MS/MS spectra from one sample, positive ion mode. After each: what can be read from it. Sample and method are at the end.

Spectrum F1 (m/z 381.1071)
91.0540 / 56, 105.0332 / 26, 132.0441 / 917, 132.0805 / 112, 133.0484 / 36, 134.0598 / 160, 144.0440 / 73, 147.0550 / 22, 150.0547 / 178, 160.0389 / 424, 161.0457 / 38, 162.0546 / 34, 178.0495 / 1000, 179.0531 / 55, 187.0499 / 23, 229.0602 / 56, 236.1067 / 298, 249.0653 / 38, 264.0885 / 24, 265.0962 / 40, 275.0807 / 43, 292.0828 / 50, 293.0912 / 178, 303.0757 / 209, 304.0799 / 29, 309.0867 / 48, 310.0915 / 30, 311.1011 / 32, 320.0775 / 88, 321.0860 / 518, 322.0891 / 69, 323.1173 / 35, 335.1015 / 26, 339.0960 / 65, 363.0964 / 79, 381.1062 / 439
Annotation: The ion is C20H17N2O6+. (p = 0.94). Retention 5.0 min.
Assigned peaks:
  m/z 91.0540 C7H7+
  m/z 132.0441 C8H6NO+
  m/z 132.0805 C9H10N+
  m/z 134.0598 C8H8NO+
  m/z 144.0440 C9H6NO+
  m/z 150.0547 C8H8NO2+
  m/z 160.0389 C9H6NO2+
  m/z 178.0495 C9H8NO3+
  m/z 229.0602 C12H9N2O3+
  m/z 236.1067 C16H14NO+
  m/z 265.0962 C16H13N2O2+
  m/z 275.0807 C17H11N2O2+
  m/z 293.0912 C17H13N2O3+
  m/z 303.0757 C18H11N2O3+
  m/z 309.0867 C17H13N2O4+
  m/z 321.0860 C18H13N2O4+
  m/z 339.0960 C18H15N2O5+
  m/z 363.0964 C20H15N2O5+
  m/z 381.1062 C20H17N2O6+ precursor

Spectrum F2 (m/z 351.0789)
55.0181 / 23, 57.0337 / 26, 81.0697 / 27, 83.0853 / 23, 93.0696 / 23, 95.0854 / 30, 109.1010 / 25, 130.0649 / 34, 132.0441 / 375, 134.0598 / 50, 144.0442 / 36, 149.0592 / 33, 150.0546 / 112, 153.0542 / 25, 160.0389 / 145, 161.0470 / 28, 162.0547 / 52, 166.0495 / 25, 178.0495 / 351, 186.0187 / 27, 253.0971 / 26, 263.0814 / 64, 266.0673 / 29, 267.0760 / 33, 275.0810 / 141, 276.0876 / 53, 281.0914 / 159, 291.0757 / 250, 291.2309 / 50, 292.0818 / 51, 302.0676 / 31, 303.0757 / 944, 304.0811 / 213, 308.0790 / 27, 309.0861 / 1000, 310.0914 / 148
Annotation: Unknown. Retention 5.1 min.

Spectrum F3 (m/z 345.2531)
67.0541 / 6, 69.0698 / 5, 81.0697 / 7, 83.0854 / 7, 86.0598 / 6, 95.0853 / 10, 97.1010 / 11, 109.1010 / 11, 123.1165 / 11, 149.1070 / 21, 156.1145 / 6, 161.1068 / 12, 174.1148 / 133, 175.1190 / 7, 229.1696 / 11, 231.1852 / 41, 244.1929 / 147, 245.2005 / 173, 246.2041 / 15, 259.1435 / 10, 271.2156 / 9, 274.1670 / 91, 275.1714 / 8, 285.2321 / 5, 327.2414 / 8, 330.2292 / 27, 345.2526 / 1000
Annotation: C21H33N2O2+; most likely C21H32N2O2 as [M+H]+. No structure assigned. (p = 0.75). Retention 5.1 min.
Assigned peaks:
  m/z 83.0854 C6H11+
  m/z 95.0853 C7H11+
  m/z 97.1010 C7H13+
  m/z 109.1010 C8H13+
  m/z 123.1165 C9H15+
  m/z 149.1070 C9H13N2+
  m/z 161.1068 C10H13N2+
  m/z 174.1148 C11H14N2+•
  m/z 229.1696 C15H21N2+
  m/z 231.1852 C15H23N2+
  m/z 244.1929 C16H24N2+•
  m/z 245.2005 C16H25N2+
  m/z 259.1435 C15H19N2O2+
  m/z 271.2156 C18H27N2+
  m/z 274.1670 C16H22N2O2+•
  m/z 327.2414 C21H31N2O+
  m/z 330.2292 C20H30N2O2+•
  m/z 345.2526 C21H33N2O2+ precursor

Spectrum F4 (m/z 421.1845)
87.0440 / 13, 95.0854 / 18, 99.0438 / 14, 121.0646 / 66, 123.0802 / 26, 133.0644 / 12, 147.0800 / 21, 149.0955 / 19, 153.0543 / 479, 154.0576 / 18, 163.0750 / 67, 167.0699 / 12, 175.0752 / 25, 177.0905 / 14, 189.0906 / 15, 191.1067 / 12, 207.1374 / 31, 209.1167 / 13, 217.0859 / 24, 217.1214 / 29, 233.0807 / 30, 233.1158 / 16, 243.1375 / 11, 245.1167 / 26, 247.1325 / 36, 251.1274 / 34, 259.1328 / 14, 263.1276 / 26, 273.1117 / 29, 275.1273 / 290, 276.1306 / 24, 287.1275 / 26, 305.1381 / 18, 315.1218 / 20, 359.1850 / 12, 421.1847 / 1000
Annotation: The ion is C22H29O8+. (p = 0.99). Retention 5.1 min.
Assigned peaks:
  m/z 121.0646 C8H9O+
  m/z 123.0802 C8H11O+
  m/z 147.0800 C10H11O+
  m/z 149.0955 C10H13O+
  m/z 153.0543 C8H9O3+
  m/z 163.0750 C10H11O2+
  m/z 175.0752 C11H11O2+
  m/z 207.1374 C13H19O2+
  m/z 217.0859 C13H13O3+
  m/z 217.1214 C14H17O2+
  m/z 233.0807 C13H13O4+
  m/z 245.1167 C15H17O3+
  m/z 247.1325 C15H19O3+
  m/z 251.1274 C14H19O4+
  m/z 263.1276 C15H19O4+
  m/z 273.1117 C16H17O4+
  m/z 275.1273 C16H19O4+
  m/z 287.1275 C17H19O4+
  m/z 315.1218 C18H19O5+
  m/z 421.1847 C22H29O8+ precursor

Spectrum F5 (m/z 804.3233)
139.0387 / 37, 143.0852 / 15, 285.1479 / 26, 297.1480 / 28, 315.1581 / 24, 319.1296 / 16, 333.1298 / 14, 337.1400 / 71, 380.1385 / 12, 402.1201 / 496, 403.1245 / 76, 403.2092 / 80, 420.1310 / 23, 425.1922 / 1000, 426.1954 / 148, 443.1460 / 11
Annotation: No annotation. Retention 5.2 min.

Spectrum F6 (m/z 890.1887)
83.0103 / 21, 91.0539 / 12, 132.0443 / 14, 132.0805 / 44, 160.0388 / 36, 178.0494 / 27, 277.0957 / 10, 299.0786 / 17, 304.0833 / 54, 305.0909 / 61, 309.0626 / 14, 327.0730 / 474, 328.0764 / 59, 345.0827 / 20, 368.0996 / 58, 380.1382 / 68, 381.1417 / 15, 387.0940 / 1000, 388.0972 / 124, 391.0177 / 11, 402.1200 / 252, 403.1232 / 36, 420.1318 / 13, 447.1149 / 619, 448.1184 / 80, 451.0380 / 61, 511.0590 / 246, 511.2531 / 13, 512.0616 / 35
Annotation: No confident match or formula. Retention 5.2 min.

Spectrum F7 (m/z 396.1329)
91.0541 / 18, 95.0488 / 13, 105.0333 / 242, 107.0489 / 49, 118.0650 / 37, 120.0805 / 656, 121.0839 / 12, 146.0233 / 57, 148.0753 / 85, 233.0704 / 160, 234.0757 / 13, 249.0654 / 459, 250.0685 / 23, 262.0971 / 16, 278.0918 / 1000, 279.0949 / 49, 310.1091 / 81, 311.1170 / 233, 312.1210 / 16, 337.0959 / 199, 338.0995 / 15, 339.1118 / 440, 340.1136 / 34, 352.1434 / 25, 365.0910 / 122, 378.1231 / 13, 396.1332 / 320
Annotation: Neutral formula C24H17N3O3 ([M+H]+); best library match 6'-methyl-3-phenylspiro[oxirane-2,7'-quinazolino[3,2-a][1,4]benzodiazepine]-5',13'-dione, SMILES CN1C(=O)c2ccccc2-n2c(nc3ccccc3c2=O)C12OC2c1ccccc1. Class: Pyrimidodiazepines. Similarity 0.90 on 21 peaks. Retention 5.3 min.
Assigned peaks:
  m/z 105.0333 C7H5O+ benzoyl
  m/z 107.0489 C7H7O+
  m/z 118.0650 C8H8N+
  m/z 120.0805 C8H10N+
  m/z 148.0753 C9H10NO+
  m/z 233.0704 C15H9N2O+
  m/z 249.0654 C15H9N2O2+
  m/z 278.0918 C16H12N3O2+
  m/z 311.1170 C21H15N2O+
  m/z 337.0959 C22H13N2O2+
  m/z 339.1118 C22H15N2O2+
  m/z 365.0910 C23H13N2O3+
  m/z 378.1231 C24H16N3O2+
  m/z 396.1332 C24H18N3O3+ precursor

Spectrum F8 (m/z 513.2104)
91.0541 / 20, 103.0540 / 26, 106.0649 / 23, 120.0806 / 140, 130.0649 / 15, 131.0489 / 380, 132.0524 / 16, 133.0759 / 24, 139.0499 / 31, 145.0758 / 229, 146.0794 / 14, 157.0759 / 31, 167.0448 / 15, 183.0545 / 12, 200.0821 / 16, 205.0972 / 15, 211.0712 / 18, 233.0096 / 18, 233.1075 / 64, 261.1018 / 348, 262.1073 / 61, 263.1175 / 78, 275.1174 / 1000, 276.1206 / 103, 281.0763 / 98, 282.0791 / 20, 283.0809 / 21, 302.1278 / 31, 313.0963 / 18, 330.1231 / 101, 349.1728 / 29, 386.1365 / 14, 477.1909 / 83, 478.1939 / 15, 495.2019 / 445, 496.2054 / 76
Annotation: C29H29N4O5+; most likely C29H28N4O5 as [M+H]+. No structure assigned. Class: Carboxylic acids and derivatives. (p = 0.99). Retention 5.3 min.
Assigned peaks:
  m/z 120.0806 C8H10N+
  m/z 131.0489 C9H7O+
  m/z 145.0758 C9H9N2+
  m/z 233.1075 C16H13N2+
  m/z 261.1018 C17H13N2O+
  m/z 263.1175 C17H15N2O+
  m/z 275.1174 C18H15N2O+
  m/z 330.1231 C20H16N3O2+
  m/z 477.1909 C29H25N4O3+
  m/z 495.2019 C29H27N4O4+

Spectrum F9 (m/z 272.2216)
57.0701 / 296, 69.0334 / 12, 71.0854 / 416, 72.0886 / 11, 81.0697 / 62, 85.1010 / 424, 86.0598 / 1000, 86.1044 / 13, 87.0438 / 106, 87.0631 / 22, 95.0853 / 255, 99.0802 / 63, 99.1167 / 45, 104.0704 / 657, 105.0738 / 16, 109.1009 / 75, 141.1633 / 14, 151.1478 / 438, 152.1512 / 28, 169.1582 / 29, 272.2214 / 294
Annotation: C15H30NO3+; most likely C15H29NO3 as [M+H]+. No structure assigned. Class: Carboxylic acids and derivatives. (p = 0.94). Retention 5.3 min.
Assigned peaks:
  m/z 57.0701 C4H9+
  m/z 71.0854 C5H11+
  m/z 81.0697 C6H9+
  m/z 85.1010 C6H13+
  m/z 86.0598 C4H8NO+
  m/z 87.0438 C4H7O2+
  m/z 95.0853 C7H11+
  m/z 99.0802 C6H11O+
  m/z 99.1167 C7H15+
  m/z 104.0704 C4H10NO2+
  m/z 109.1009 C8H13+
  m/z 151.1478 C11H19+
  m/z 272.2214 C15H30NO3+ precursor

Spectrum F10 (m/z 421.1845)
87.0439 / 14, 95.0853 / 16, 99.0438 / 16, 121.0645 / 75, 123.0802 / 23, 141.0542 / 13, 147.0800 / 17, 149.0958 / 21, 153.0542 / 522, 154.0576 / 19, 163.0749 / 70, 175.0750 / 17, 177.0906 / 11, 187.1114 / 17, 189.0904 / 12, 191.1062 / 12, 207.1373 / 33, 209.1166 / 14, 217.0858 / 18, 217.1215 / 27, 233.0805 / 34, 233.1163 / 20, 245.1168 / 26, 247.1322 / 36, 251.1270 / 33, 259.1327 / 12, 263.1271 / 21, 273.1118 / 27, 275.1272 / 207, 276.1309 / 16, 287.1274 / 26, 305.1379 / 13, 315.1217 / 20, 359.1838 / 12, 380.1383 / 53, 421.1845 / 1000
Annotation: C22H29O8+; most likely C22H28O8 as [M+H]+. No structure assigned. (p = 0.99). Retention 5.3 min.
Assigned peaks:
  m/z 121.0645 C8H9O+
  m/z 123.0802 C8H11O+
  m/z 153.0542 C8H9O3+
  m/z 163.0749 C10H11O2+
  m/z 207.1373 C13H19O2+
  m/z 217.1215 C14H17O2+
  m/z 233.0805 C13H13O4+
  m/z 245.1168 C15H17O3+
  m/z 247.1322 C15H19O3+
  m/z 251.1270 C14H19O4+
  m/z 263.1271 C15H19O4+
  m/z 273.1118 C16H17O4+
  m/z 275.1272 C16H19O4+
  m/z 287.1274 C17H19O4+
  m/z 421.1845 C22H29O8+ precursor
Possible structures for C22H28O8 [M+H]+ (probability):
  Emerone A, Cc1oc(=O)c2c(c1C)OC1(C)C(O)C(=O)C3(O)C(C)(C)C(=O)CC3(O)C(C)C1C2, p=0.14
  Aspertetranone C, Cc1oc(=O)c2c(c1C)OC1(C)C(C2)C(C)C2(O)CC(=O)C(C)(C)C(=O)C2(O)C1O, p=0.09
  something else, p=0.77

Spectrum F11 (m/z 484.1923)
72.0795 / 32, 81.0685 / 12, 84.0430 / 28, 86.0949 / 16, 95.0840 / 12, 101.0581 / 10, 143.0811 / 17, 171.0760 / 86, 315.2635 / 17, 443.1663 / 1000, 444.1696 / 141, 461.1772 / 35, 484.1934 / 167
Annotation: No confident match or formula. Retention 5.3 min.

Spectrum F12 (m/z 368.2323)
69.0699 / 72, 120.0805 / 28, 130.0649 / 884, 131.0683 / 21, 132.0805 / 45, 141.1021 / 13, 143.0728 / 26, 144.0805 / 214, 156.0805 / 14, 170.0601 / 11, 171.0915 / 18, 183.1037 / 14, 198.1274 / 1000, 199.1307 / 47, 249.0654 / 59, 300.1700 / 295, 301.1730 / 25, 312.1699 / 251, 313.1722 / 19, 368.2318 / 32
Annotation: Level 3: related to the [M+H]+ ion of Tryprostatin B, CC(C)=CCc1[nH]c2ccccc2c1CC1NC(=O)C2CCCN2C1=O, with +CH4 (+16.0313 Da). (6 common, 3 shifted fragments) Ion C22H30N3O2+, neutral C22H29N3O2. Treat the relationship as a lead only. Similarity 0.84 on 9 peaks. Retention 5.3 min.
Assigned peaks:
  m/z 69.0699 C5H9+
  m/z 130.0649 C9H8N+
  m/z 156.0805 C11H10N+
  m/z 170.0601 C11H8NO+
  m/z 171.0915 C11H11N2+
  m/z 198.1274 C14H16N+
  m/z 300.1700 C17H22N3O2+
  m/z 312.1699 C18H22N3O2+
  m/z 368.2318 C22H30N3O2+ precursor

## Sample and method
Species named by the depositors: Alternaria
Mass spectrometer: Q Exactive
Material: fungal culture extract
Extract: ethyl acetate
Method: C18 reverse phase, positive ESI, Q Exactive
Time: 3 weeks
Title: Chemical and Genetic Fungal Diversity
Accession: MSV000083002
